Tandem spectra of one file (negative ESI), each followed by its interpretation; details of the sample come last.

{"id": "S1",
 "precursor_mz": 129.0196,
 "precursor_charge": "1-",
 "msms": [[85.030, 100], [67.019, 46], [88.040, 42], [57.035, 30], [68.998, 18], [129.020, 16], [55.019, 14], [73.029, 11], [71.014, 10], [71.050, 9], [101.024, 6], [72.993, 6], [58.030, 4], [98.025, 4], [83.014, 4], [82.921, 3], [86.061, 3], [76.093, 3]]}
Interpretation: Ion formula C5H5O4-; adduct and structure open. Collision energy 27.5.
Peak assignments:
129.020 C5H5O4- (precursor)
101.024 C4H5O3- (CO lost)
85.030 C4H5O2- (CO2 lost)
83.014 C4H3O2- (CH2O2 lost)
73.029 C3H5O2- (C2O2 lost)
72.993 C2HO3- (C3H4O lost)
71.014 C3H3O2- (C2H2O2 lost)
68.998 C3HO2- (C2H4O2 lost)
67.019 C4H3O- (CH2O3 lost)
57.035 C3H5O- (C2O3 lost)
55.019 C3H3O- (C2H2O3 lost)

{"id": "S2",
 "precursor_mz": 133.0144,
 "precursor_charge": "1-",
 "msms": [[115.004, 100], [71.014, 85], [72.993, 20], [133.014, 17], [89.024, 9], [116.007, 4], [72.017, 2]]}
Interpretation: Ion formula C4H5O5-; adduct and structure open. Likely class: Hydroxy acids and derivatives. Collision energy 27.5.
Peak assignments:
133.014 C4H5O5- (precursor)
115.004 C4H3O4- (H2O lost)
89.024 C3H5O3- (CO2 lost)
72.993 C2HO3- (C2H4O2 lost)
71.014 C3H3O2- (CH2O3 lost)

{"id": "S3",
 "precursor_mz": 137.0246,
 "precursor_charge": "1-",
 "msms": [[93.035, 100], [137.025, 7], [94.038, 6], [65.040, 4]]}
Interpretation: C7H5O3-; most likely C7H6O3 as [M-H]-. No structure assigned. Collision energy 27.5.
Peak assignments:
137.025 C7H5O3- (precursor)
93.035 C6H5O- (CO2 lost)
Chance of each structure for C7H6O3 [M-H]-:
Salicylic acid, O=C(O)c1ccccc1O: 0.43
4-oxocyclohexa-2,5-diene-1-carboxylic acid, O=C1C=CC(C(=O)O)C=C1: 0.12
O=C(O)C1=CC(=CO)C=C1: 0.08
3-hydroxybenzoic acid, O=C(O)c1cccc(O)c1: 0.07
not listed: 0.30

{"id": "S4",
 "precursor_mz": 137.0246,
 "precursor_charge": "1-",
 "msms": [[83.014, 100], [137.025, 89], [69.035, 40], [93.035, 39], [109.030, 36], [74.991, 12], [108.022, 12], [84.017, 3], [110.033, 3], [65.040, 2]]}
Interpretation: C7H5O3-; most likely C7H6O3 as [M-H]-. No structure assigned. Collision energy 27.5.
Peak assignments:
137.025 C7H5O3- (precursor)
109.030 C6H5O2- (CO lost)
108.022 C6H4O2-•
93.035 C6H5O- (CO2 lost)
83.014 C4H3O2- (C3H2O lost)
Chance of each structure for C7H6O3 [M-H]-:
3,5-Dihydroxybenzaldehyde, O=Cc1cc(O)cc(O)c1: 0.16
3,6-dihydroxycyclohepta-2,4,6-trien-1-one, O=c1cc(O)ccc(O)c1: 0.11
O=c1ccc(O)ccc1O (in silico): 0.07
O=C1C=CC(O)=CC1=CO: 0.06
not listed: 0.60

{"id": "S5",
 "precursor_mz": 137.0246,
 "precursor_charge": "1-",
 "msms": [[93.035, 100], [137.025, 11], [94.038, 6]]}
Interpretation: C7H5O3-; most likely C7H6O3 as [M-H]-. No structure assigned. Collision energy 27.5.
Peak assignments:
137.025 C7H5O3- (precursor)
93.035 C6H5O- (CO2 lost)
Chance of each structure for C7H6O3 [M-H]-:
Salicylic acid, O=C(O)c1ccccc1O: 0.43
4-oxocyclohexa-2,5-diene-1-carboxylic acid, O=C1C=CC(C(=O)O)C=C1: 0.12
O=C(O)C1=CC(=CO)C=C1: 0.08
3-hydroxybenzoic acid, O=C(O)c1cccc(O)c1: 0.07
not listed: 0.30

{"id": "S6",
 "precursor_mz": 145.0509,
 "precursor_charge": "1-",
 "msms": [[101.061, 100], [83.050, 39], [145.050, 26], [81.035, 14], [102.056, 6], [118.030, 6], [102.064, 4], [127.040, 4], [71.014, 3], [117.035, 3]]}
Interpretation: Ion formula C6H9O4-; adduct and structure open. Likely class: Fatty Acyls. Collision energy 27.5.
Peak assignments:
145.050 C6H9O4- (precursor)
101.061 C5H9O2- (CO2 lost)
83.050 C5H7O- (CH2O3 lost)
81.035 C5H5O- (CH2O2 + H2O lost)

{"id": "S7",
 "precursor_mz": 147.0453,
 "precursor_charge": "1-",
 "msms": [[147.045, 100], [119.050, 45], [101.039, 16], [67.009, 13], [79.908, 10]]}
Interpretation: Ion formula C9H7O2-; adduct and structure open. Collision energy 27.5.
Peak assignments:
147.045 C9H7O2- (precursor)
119.050 C8H7O- (CO lost)
101.039 C8H5- (CH2O2 lost)

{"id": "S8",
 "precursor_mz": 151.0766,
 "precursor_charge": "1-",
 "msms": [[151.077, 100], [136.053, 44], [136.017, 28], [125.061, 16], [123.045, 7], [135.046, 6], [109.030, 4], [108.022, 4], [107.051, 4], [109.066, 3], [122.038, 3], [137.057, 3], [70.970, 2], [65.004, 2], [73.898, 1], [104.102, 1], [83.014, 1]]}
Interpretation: Ion formula C9H11O2-; adduct and structure open. Collision energy 27.5.
Peak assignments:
151.077 C9H11O2- (precursor)
136.053 C8H8O2-•
135.046 C8H7O2- (CH4 lost)
125.061 C7H9O2- (C2H2 lost)
123.045 C7H7O2- (C2H4 lost)
109.066 C7H9O- (C2H2O lost)
109.030 C6H5O2- (C3H6 lost)
107.051 C7H7O- (C2H4O lost)
65.004 C4HO- (C5H10O lost)

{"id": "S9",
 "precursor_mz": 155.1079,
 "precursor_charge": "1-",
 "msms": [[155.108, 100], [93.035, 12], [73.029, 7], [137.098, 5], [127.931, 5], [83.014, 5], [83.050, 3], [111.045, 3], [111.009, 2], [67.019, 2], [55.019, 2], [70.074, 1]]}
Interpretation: Ion formula C9H15O2-; adduct and structure open. Collision energy 27.5.
Peak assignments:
155.108 C9H15O2- (precursor)
137.098 C9H13O- (H2O lost)
111.045 C6H7O2- (C3H8 lost)
93.035 C6H5O- (C3H10O lost)
83.050 C5H7O- (C4H8O lost)
83.014 C4H3O2- (C5H12 lost)
73.029 C3H5O2- (C6H10 lost)
67.019 C4H3O- (C5H12O lost)
55.019 C3H3O- (C6H12O lost)

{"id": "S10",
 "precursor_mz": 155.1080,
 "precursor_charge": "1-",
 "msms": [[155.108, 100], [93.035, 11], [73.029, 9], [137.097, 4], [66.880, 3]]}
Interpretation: Ion formula C9H15O2-; adduct and structure open. Collision energy 27.5.
Peak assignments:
155.108 C9H15O2- (precursor)
137.097 C9H13O- (H2O lost)
93.035 C6H5O- (C3H10O lost)
73.029 C3H5O2- (C6H10 lost)

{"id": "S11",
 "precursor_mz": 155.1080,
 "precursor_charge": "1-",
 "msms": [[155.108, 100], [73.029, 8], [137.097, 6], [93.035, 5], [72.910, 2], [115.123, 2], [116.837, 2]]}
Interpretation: Ion formula C9H15O2-; adduct and structure open. Collision energy 27.5.
Peak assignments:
155.108 C9H15O2- (precursor)
137.097 C9H13O- (H2O lost)
93.035 C6H5O- (C3H10O lost)
73.029 C3H5O2- (C6H10 lost)

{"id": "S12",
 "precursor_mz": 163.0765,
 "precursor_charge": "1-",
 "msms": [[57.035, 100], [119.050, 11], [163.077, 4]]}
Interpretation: Ion formula C10H11O2-; adduct and structure open. Collision energy 27.5.
Peak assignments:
163.077 C10H11O2- (precursor)
119.050 C8H7O- (C2H4O lost)
57.035 C3H5O- (C7H6O lost)

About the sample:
Study organism: Schisandra chinensis
Mass spectrometer: Q Exactive
Dataset: Reference metabolome of Schisandra chinensis, several tissues, redundant spectra removed
